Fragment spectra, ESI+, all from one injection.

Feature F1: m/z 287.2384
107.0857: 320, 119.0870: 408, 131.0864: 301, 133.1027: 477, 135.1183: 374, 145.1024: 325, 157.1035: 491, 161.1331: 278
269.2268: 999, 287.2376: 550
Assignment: Composition C20H31O+; not identified further. RT = 2.8 min

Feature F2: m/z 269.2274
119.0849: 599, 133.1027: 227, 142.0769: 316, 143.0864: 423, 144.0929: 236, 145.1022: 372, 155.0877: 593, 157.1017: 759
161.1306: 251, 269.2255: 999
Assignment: Composition C20H29+; not identified further. RT = 2.9 min

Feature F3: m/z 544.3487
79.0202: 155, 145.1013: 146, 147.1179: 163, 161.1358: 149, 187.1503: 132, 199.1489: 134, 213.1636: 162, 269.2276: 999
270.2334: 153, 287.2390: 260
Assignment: Composition C28H50NO9+; not identified further. Class: Prenol lipids. RT = 3.2 min.
Ranked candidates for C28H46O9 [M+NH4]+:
12% CC(=O)OC(COC1OC(CO)C(O)C(O)C1O)C1(C)C=C2CCC3C(C)(C)C(O)CCC3(C)C2CC1
88% not listed

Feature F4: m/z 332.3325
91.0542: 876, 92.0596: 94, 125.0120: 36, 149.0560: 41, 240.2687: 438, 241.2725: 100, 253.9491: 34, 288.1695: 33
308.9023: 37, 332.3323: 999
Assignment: Composition C23H42N+; not identified further. Class: Benzene and substituted derivatives. RT = 4.0 min

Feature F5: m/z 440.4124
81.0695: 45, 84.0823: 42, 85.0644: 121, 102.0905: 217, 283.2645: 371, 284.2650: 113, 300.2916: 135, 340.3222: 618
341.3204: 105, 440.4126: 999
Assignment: Ion C27H54NO3+, likely [M+H]+ of C27H53NO3; structure open. RT = 4.1 min.
Ranked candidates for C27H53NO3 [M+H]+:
20% CCCCCCCCCCCCCCCC(=O)OCCN1C(C)(C)CC(O)CC1(C)C (in silico)
80% not listed

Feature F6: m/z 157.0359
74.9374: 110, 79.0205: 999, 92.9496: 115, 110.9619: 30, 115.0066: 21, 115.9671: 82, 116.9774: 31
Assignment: Composition C4H13O2S2+; not identified further. RT = 6.2 min

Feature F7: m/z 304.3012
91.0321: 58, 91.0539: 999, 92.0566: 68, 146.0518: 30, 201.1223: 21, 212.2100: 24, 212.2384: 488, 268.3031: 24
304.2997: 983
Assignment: [M]+ of C21H38N: Benzododecinium, CCCCCCCCCCCC[N+](C)(C)Cc1ccccc1, or an isomer much like it. Class: Benzene and substituted derivatives. RT = 7.8 min.
Ranked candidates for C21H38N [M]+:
48% Benzododecinium, CCCCCCCCCCCC[N+](C)(C)Cc1ccccc1
52% not listed

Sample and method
MS platform: Maxis II HD Bruker q-TOF
Study design: A library of pure natural product standards isolated from various species was analyzed by untargeted LC-MS/MS in positive ion mode to build spectral libraries. of 96-well plates were pooled by column, and blank runs are included.
Run type: standard
Project: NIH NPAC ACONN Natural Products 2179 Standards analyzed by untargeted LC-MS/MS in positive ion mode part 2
